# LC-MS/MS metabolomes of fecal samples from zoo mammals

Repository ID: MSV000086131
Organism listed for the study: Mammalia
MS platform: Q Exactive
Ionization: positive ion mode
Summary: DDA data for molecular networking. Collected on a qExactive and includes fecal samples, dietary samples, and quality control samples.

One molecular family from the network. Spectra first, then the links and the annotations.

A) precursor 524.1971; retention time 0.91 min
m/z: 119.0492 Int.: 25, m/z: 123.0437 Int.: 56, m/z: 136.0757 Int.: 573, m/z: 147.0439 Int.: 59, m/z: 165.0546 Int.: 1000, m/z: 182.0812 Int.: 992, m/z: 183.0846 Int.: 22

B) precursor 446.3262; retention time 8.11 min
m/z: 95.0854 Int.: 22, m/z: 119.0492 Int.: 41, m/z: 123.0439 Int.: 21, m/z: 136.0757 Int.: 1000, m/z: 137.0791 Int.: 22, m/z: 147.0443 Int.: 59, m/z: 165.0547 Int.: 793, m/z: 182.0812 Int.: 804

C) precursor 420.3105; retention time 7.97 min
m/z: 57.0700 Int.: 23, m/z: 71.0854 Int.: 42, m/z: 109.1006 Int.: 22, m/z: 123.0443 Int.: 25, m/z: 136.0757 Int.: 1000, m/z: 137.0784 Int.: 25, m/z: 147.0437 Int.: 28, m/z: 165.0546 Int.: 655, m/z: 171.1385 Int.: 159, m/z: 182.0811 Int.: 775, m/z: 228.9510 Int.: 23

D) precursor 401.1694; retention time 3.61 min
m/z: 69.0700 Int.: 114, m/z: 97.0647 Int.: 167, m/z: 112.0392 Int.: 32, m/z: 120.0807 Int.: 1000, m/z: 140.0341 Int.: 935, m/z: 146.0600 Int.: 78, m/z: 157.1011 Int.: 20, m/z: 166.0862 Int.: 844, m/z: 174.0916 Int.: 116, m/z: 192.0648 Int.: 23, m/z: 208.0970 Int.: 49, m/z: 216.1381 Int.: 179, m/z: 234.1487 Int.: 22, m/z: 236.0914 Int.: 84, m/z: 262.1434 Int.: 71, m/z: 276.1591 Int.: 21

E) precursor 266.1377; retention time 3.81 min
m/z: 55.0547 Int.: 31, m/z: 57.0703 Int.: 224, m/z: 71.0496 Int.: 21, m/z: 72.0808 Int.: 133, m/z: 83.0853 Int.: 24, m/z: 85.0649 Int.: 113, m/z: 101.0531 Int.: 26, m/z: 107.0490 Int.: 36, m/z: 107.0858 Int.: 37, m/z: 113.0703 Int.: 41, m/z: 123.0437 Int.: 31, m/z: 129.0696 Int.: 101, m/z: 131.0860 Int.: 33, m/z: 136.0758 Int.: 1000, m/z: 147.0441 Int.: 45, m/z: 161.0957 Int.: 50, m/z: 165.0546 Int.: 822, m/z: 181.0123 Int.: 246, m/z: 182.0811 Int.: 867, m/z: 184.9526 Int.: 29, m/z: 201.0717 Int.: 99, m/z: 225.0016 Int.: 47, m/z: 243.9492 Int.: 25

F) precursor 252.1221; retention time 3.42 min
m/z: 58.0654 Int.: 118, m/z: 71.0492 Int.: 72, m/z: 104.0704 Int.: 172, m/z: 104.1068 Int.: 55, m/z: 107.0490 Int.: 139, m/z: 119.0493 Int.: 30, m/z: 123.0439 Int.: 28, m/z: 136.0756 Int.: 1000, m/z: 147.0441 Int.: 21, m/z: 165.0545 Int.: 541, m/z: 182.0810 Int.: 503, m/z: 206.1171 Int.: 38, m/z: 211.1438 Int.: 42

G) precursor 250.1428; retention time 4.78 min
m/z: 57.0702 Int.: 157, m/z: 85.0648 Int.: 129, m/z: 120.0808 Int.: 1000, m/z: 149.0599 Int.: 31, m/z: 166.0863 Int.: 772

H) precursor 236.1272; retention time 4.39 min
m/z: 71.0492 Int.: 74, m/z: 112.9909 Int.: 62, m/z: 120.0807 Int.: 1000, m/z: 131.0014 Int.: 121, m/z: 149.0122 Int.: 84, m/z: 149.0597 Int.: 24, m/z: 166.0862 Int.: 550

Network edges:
B = C +C2H2 (26.0157)
C = E +C11H22 (154.1728)
B = F +C14H26 (194.2041)
E = G +O (15.9949)
A = F +C8H16O10 (272.0750)
F = H +O (15.9949)
D = G +C7H5NO3 (151.0266)

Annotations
C: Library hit: Tyr-C16:0; C25H41NO4; [M+H]+; CCCCCCCCCCCCCCCC(=O)NC(Cc1ccc(O)cc1)C(=O)O. Branching and double-bond position are not determined by this spectrum. Belongs to Organic acids and derivatives / Carboxylic acids and derivatives.
B: Composition C27H44NO4+; not identified further. Likely class: Carboxylic acids and derivatives.
E: Main product ions: 182.0811 C9H12NO3+, 165.0546 C9H9O3+, 136.0758 C8H10NO+, 85.0649 C5H9O+, 72.0808 C4H10N+, 57.0703 C4H9+. Composition C14H20NO4+; not identified further. Likely class: Carboxylic acids and derivatives. (p = 1.00)
F: Level 2: Tyr-C4:0 | C13H17NO4 | [M+H]+ | CCCC(=O)NC(Cc1ccc(O)cc1)C(=O)O
G: Composition C14H20NO3+; not identified further. Likely class: Carboxylic acids and derivatives.
A: The ion is best explained as C21H34NO14+.
H: Neutral formula C13H17NO3 ([M+H]+); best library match Phe-C4:0, SMILES OC(=O)C(Cc1ccccc1)NC(=O)CCC.
D: Tentative composition C21H25N2O6+. Likely class: Carboxylic acids and derivatives.
